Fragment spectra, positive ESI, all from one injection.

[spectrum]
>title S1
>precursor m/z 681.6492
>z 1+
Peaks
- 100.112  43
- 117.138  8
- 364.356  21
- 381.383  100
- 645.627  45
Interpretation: Composition C42H85N2O4+; not identified further. Likely class: Fatty Acyls. RT 9.0 min.
Fragment ions: m/z 100.112 C6H14N+; m/z 117.138 C6H17N2+; m/z 364.356 C24H46NO+; m/z 381.383 C24H49N2O+; m/z 645.627 C42H81N2O2+

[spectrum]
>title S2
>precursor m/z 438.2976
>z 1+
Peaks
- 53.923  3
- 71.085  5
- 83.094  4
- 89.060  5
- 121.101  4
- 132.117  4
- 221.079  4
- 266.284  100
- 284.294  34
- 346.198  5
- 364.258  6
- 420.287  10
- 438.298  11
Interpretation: [M+H]+ of LPE O-16:1, C21H44NO6P. RT 7.5 min.
Fragment ions: m/z 71.085 C5H11+; m/z 121.101 C9H13+; m/z 266.284 C18H36N+; m/z 284.294 C18H38NO+; m/z 420.287 C21H43NO5P+; m/z 438.298 precursor

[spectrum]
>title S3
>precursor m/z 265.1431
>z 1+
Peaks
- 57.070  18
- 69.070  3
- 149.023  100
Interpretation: Ion C15H21O4+, likely [M+H]+ of C15H20O4; structure open. Likely class: Benzene and substituted derivatives. RT 8.7 min.
Fragment ions: m/z 57.070 C4H9+; m/z 149.023 C8H5O3+

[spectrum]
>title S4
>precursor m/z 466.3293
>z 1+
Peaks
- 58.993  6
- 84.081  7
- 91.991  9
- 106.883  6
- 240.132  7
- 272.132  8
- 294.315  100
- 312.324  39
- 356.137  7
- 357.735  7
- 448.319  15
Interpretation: Ion C23H49NO6P+, likely [M+H]+ of C23H48NO6P; structure open. RT 8.5 min.
Fragment ions: m/z 84.081 C5H10N+; m/z 294.315 C20H40N+; m/z 448.319 C23H47NO5P+

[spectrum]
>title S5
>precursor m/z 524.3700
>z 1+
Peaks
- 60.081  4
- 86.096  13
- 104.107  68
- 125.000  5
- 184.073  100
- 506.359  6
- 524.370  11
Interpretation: LPC 18:0, C26H54NO7P, [M+H]+; lysophosphatidylcholine by its class-specific fragments. RT 7.9 min.
Fragment ions: m/z 86.096 C5H12N+; m/z 104.107 C5H14NO+; m/z 125.000 C2H6O4P+; m/z 184.073 C5H15NO4P+; m/z 506.359 C26H53NO6P+; m/z 524.370 precursor

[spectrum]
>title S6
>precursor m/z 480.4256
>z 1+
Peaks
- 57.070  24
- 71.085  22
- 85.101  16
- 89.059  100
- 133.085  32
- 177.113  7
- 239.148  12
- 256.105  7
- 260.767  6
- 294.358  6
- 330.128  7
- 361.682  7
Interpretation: Ion C26H58NO6+, likely [M+NH4]+ of C26H54O6; structure open. Likely class: Organooxygen compounds. RT 8.9 min.
Chance of each structure for C26H54O6 [M+NH4]+: 0.48 2-[2-[2-[2-(2-hexadecoxyethoxy)ethoxy]ethoxy]ethoxy]ethanol, CCCCCCCCCCCCCCCCOCCOCCOCCOCCOCCO; 0.52 other
Fragment ions: m/z 57.070 C4H9+; m/z 71.085 C5H11+; m/z 85.101 C6H13+; m/z 239.148 C10H23O6+

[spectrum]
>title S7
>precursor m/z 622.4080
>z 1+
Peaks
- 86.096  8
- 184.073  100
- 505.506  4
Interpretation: Ion C31H61NO9P+, likely [M]+ of C31H61NO9P; structure open. RT 7.8 min.
Fragment ions: m/z 86.096 C5H12N+; m/z 184.073 C5H15NO4P+

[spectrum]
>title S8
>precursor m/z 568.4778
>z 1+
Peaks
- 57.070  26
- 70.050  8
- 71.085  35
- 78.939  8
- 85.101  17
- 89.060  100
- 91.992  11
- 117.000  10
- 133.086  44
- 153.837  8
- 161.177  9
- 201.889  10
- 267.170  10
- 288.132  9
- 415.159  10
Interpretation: Ion C30H66NO8+, likely [M+NH4]+ of C30H62O8; structure open. RT 8.6 min.
Chance of each structure for C30H62O8 [M+NH4]+: 0.51 CCCCCCCCCCCCCCCCOCCOCCOCCOCCOCCOCCOCCO; 0.49 other
Fragment ions: m/z 57.070 C4H9+; m/z 71.085 C5H11+; m/z 85.101 C6H13+

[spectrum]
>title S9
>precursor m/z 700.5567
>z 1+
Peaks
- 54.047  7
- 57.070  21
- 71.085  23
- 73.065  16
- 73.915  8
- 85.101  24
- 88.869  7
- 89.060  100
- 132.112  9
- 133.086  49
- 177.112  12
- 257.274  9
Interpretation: Ion C36H78NO11+, likely [M+NH4]+ of C36H74O11; structure open. Likely class: Organooxygen compounds. RT 8.3 min.
Chance of each structure for C36H74O11 [M+NH4]+: 0.51 CCCCCCCCCCCCCCCCOCCOCCOCCOCCOCCOCCOCCOCCOCCOCCO; 0.49 other
Fragment ions: m/z 57.070 C4H9+; m/z 71.085 C5H11+; m/z 73.065 C4H9O+; m/z 85.101 C6H13+; m/z 89.060 C4H9O2+; m/z 133.086 C6H13O3+; m/z 177.112 C8H17O4+

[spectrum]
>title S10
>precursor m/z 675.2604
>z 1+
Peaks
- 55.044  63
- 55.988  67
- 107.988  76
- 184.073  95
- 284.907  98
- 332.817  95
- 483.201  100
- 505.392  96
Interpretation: No annotation. RT 7.8 min.

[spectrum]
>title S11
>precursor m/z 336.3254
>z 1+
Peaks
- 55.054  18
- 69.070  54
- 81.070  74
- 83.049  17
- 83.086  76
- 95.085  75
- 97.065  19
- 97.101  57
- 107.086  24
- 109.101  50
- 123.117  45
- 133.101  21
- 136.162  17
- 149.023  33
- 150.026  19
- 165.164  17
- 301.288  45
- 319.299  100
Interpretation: Composition C22H42NO+; not identified further. RT 8.0 min.
Fragment ions: m/z 55.054 C4H7+; m/z 69.070 C5H9+; m/z 81.070 C6H9+; m/z 83.049 C5H7O+; m/z 83.086 C6H11+; m/z 95.085 C7H11+; m/z 97.065 C6H9O+; m/z 97.101 C7H13+; m/z 107.086 C8H11+; m/z 109.101 C8H13+; m/z 123.117 C9H15+; m/z 133.101 C10H13+; m/z 165.164 C12H21+; m/z 301.288 C22H37+; m/z 319.299 C22H39O+

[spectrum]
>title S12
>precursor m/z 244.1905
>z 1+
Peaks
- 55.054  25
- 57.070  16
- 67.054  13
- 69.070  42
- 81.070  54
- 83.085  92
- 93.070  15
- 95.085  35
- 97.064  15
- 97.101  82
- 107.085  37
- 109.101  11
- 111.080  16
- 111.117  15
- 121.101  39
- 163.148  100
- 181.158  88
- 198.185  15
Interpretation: Composition C13H26NO3+; not identified further. RT 8.9 min.
Fragment ions: m/z 55.054 C4H7+; m/z 57.070 C4H9+; m/z 67.054 C5H7+; m/z 69.070 C5H9+; m/z 81.070 C6H9+; m/z 83.085 C6H11+; m/z 93.070 C7H9+; m/z 95.085 C7H11+; m/z 97.064 C6H9O+; m/z 97.101 C7H13+; m/z 107.085 C8H11+; m/z 109.101 C8H13+; m/z 111.080 C7H11O+; m/z 111.117 C8H15+; m/z 121.101 C9H13+; m/z 163.148 C12H19+; m/z 181.158 C12H21O+; m/z 198.185 C12H24NO+

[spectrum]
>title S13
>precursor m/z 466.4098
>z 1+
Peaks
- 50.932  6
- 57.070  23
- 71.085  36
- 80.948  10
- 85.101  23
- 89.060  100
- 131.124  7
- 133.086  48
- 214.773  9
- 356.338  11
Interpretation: Ion C25H56NO6+, likely [M+NH4]+ of C25H52O6; structure open. RT 8.4 min.
Chance of each structure for C25H52O6 [M+NH4]+: 0.30 CCCCCCCCCCCCCCCOCCOCCOCCOCCOCCO; 0.70 other
Fragment ions: m/z 57.070 C4H9+; m/z 71.085 C5H11+; m/z 85.101 C6H13+

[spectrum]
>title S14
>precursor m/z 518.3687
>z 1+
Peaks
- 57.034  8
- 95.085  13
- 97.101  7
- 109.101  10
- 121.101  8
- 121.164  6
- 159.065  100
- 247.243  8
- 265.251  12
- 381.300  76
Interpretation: Ion C27H52NO8+, likely [M+NH4]+ of C27H48O8; structure open. RT 8.1 min.
Chance of each structure for C27H48O8 [M+NH4]+: 0.45 2,3-diacetyloxypropyl 12-acetyloxyoctadecanoate, CCCCCCC(CCCCCCCCCCC(=O)OCC(COC(C)=O)OC(C)=O)OC(C)=O; 0.07 1,3-diacetyloxypropan-2-yl 12-acetyloxyoctadecanoate, CCCCCCC(CCCCCCCCCCC(=O)OC(COC(C)=O)COC(C)=O)OC(C)=O; 0.06 CCCCCCCC(CCCCCCCCCC(=O)OCC(COC(C)=O)OC(C)=O)OC(C)=O; 0.04 2,3-diacetyloxypropyl 9-acetyloxyoctadecanoate, CCCCCCCCCC(CCCCCCCC(=O)OCC(COC(C)=O)OC(C)=O)OC(C)=O; 0.03 1,3-diacetyloxypropan-2-yl 10-acetyloxyoctadecanoate, CCCCCCCCC(CCCCCCCCC(=O)OC(COC(C)=O)COC(C)=O)OC(C)=O; 0.35 other
Fragment ions: m/z 57.034 C3H5O+; m/z 95.085 C7H11+; m/z 97.101 C7H13+; m/z 109.101 C8H13+; m/z 121.101 C9H13+; m/z 159.065 C7H11O4+; m/z 381.300 C23H41O4+

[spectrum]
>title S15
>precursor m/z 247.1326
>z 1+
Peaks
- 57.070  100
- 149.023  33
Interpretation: Composition C15H19O3+; not identified further. Likely class: Benzene and substituted derivatives. RT 8.7 min.
Fragment ions: m/z 57.070 C4H9+; m/z 149.023 C8H5O3+

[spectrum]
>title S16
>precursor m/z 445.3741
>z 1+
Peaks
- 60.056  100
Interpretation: C23H49N4O4+ fits the precursor and fragments; [M+H]+ of C23H48N4O4. Structure not assigned. RT 8.6 min.

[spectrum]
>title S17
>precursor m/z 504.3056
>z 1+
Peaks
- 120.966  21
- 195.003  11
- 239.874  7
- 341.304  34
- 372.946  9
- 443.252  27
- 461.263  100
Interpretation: LPE 18:0, C23H48NO7P, [M+Na]+ (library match). Compound class: lysophosphatidylethanolamine. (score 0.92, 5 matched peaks). RT 8.0 min.
Fragment ions: m/z 195.003 C3H9NaO6P+; m/z 341.304 C21H41O3+; m/z 443.252 C21H41NaO6P+; m/z 461.263 C21H43NaO7P+

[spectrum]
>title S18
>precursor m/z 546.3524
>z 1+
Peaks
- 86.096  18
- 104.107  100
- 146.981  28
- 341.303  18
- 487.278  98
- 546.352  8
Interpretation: LPC 18:0, C26H54NO7P, [M+Na]+ (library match). The spectrum gives chain length, not branching or attachment site. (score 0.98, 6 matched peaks). RT 8.0 min.
Fragment ions: m/z 86.096 C5H12N+; m/z 104.107 C5H14NO+; m/z 146.981 C2H5NaO4P+; m/z 341.303 C21H41O3+; m/z 487.278 C23H45NaO7P+; m/z 546.352 precursor

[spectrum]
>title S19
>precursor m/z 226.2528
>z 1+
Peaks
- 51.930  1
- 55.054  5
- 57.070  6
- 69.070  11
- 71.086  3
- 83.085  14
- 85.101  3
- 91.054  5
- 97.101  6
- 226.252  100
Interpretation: Composition C15H32N+; not identified further. RT 8.5 min.
Fragment ions: m/z 55.054 C4H7+; m/z 57.070 C4H9+; m/z 69.070 C5H9+; m/z 71.086 C5H11+; m/z 83.085 C6H11+; m/z 85.101 C6H13+; m/z 97.101 C7H13+; m/z 226.252 precursor

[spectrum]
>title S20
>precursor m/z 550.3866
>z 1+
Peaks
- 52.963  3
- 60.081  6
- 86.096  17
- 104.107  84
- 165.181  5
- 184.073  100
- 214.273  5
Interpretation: Level 3: LPC 20:1 | C28H56NO7P | [M+H]+. RT 8.1 min.
Fragment ions: m/z 60.081 C3H10N+; m/z 86.096 C5H12N+; m/z 104.107 C5H14NO+; m/z 184.073 C5H15NO4P+

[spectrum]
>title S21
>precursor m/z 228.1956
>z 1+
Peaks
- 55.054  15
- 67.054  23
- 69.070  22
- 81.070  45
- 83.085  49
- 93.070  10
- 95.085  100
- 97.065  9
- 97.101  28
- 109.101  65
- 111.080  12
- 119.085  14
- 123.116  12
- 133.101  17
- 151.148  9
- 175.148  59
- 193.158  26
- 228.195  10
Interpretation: Composition C13H26NO2+; not identified further. Likely class: Fatty Acyls. RT 8.9 min.
Fragment ions: m/z 55.054 C4H7+; m/z 67.054 C5H7+; m/z 69.070 C5H9+; m/z 81.070 C6H9+; m/z 83.085 C6H11+; m/z 93.070 C7H9+; m/z 95.085 C7H11+; m/z 97.065 C6H9O+; m/z 97.101 C7H13+; m/z 109.101 C8H13+; m/z 111.080 C7H11O+; m/z 119.085 C9H11+; m/z 123.116 C9H15+; m/z 133.101 C10H13+; m/z 151.148 C11H19+; m/z 175.148 C13H19+; m/z 193.158 C13H21O+; m/z 228.195 precursor

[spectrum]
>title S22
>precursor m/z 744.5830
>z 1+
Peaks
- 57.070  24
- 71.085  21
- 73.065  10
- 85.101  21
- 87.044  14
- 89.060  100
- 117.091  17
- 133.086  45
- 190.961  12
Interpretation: Ion C38H82NO12+, likely [M+NH4]+ of C38H78O12; structure open. Likely class: Organooxygen compounds. RT 8.2 min.
Chance of each structure for C38H78O12 [M+NH4]+: 0.44 CCCCCCCCCCCCCCCCOCCOCCOCCOCCOCCOCCOCCOCCOCCOCCOCCO; 0.56 other
Fragment ions: m/z 57.070 C4H9+; m/z 71.085 C5H11+; m/z 73.065 C4H9O+; m/z 85.101 C6H13+; m/z 87.044 C4H7O2+; m/z 89.060 C4H9O2+; m/z 117.091 C6H13O2+; m/z 133.086 C6H13O3+

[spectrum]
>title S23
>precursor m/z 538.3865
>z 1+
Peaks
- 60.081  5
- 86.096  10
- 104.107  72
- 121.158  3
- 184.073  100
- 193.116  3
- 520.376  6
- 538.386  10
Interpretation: Fragments are those of a lysophosphatidylcholine. Mass fits LPC 19:0, C27H56NO7P, as [M+H]+. Branching and the place of the chain on the backbone are not determined. RT 8.4 min.
Fragment ions: m/z 60.081 C3H10N+; m/z 86.096 C5H12N+; m/z 104.107 C5H14NO+; m/z 184.073 C5H15NO4P+; m/z 520.376 C27H55NO6P+; m/z 538.386 precursor

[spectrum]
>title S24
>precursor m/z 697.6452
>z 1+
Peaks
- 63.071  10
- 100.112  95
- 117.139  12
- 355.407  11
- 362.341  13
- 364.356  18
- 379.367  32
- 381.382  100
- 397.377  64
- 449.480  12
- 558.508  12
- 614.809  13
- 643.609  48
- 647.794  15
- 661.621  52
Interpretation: Ion formula probably C42H85N2O5+. Likely class: Fatty Acyls. RT 8.1 min.
Fragment ions: m/z 100.112 C6H14N+; m/z 117.139 C6H17N2+; m/z 362.341 C24H44NO+; m/z 364.356 C24H46NO+; m/z 379.367 C24H47N2O+; m/z 381.382 C24H49N2O+; m/z 397.377 C24H49N2O2+; m/z 558.508 C33H68NO5+; m/z 661.621 C42H81N2O3+

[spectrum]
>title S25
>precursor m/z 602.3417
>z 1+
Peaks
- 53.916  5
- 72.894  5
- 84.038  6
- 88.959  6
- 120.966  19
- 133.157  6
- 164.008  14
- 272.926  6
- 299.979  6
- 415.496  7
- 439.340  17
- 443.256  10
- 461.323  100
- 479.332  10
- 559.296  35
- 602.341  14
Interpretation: No confident match or formula. RT 7.9 min.

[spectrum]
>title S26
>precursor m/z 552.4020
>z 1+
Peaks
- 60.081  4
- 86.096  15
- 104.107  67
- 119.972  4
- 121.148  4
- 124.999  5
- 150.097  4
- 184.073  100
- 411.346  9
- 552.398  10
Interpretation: LPC 20:0, C28H58NO7P, [M+H]+; lysophosphatidylcholine by its class-specific fragments. RT 8.9 min.
Fragment ions: m/z 60.081 C3H10N+; m/z 86.096 C5H12N+; m/z 104.107 C5H14NO+; m/z 124.999 C2H6O4P+; m/z 184.073 C5H15NO4P+; m/z 411.346 C25H47O4+; m/z 552.398 precursor

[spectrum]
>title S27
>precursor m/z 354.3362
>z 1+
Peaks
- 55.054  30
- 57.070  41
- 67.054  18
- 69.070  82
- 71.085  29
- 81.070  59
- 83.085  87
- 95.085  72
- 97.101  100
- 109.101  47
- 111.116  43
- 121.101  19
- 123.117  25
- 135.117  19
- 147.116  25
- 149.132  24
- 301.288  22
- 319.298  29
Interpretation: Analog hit: FA 22:1 amide | [M+H]+ | delta +15.9949 | +O. So [M+H]+ of C22H43NO2. Likely change: an extra oxygen (hydroxylated or oxidized form). The link is tentative. RT 8.0 min.
Fragment ions: m/z 55.054 C4H7+; m/z 57.070 C4H9+; m/z 67.054 C5H7+; m/z 69.070 C5H9+; m/z 71.085 C5H11+; m/z 81.070 C6H9+; m/z 83.085 C6H11+; m/z 95.085 C7H11+; m/z 97.101 C7H13+; m/z 109.101 C8H13+; m/z 111.116 C8H15+; m/z 121.101 C9H13+; m/z 123.117 C9H15+; m/z 135.117 C10H15+; m/z 149.132 C11H17+; m/z 319.298 C22H39O+

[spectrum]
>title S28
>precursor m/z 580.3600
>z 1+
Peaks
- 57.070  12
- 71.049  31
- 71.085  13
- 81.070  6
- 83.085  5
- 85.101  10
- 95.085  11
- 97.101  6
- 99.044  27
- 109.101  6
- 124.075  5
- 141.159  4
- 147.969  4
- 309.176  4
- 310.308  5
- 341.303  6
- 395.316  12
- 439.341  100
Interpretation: Composition C28H55NO9P+; not identified further. Likely class: Glycerophospholipids. RT 8.0 min.
Fragment ions: m/z 57.070 C4H9+; m/z 71.049 C4H7O+; m/z 71.085 C5H11+; m/z 81.070 C6H9+; m/z 83.085 C6H11+; m/z 85.101 C6H13+; m/z 95.085 C7H11+; m/z 97.101 C7H13+; m/z 99.044 C5H7O2+; m/z 109.101 C8H13+; m/z 124.075 C7H10NO+; m/z 341.303 C21H41O3+; m/z 395.316 C24H43O4+; m/z 439.341 C26H47O5+

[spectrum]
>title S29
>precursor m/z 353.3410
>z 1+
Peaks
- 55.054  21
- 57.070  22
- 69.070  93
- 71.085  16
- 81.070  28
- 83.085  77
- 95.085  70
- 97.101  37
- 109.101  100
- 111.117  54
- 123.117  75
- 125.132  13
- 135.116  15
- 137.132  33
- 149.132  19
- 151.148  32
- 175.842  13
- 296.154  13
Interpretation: Ion C23H45O2+, likely [M+H]+ of C23H44O2; structure open. RT 7.8 min.
Fragment ions: m/z 55.054 C4H7+; m/z 57.070 C4H9+; m/z 69.070 C5H9+; m/z 71.085 C5H11+; m/z 81.070 C6H9+; m/z 83.085 C6H11+; m/z 95.085 C7H11+; m/z 97.101 C7H13+; m/z 109.101 C8H13+; m/z 111.117 C8H15+; m/z 123.117 C9H15+; m/z 125.132 C9H17+; m/z 135.116 C10H15+; m/z 137.132 C10H17+; m/z 149.132 C11H17+; m/z 151.148 C11H19+

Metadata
Species: Homo sapiens
MS platform: Thermo Q Exactive Orbitrap
This injection: genotype: wild type; method: reversed phase C18, positive mode; strain: A549; time: 24 hours; material: lung cancer cells; chromatography: Reversed phase; Phenomenex Kinetex C18 (150 x 2.1mm,2.6um)
Data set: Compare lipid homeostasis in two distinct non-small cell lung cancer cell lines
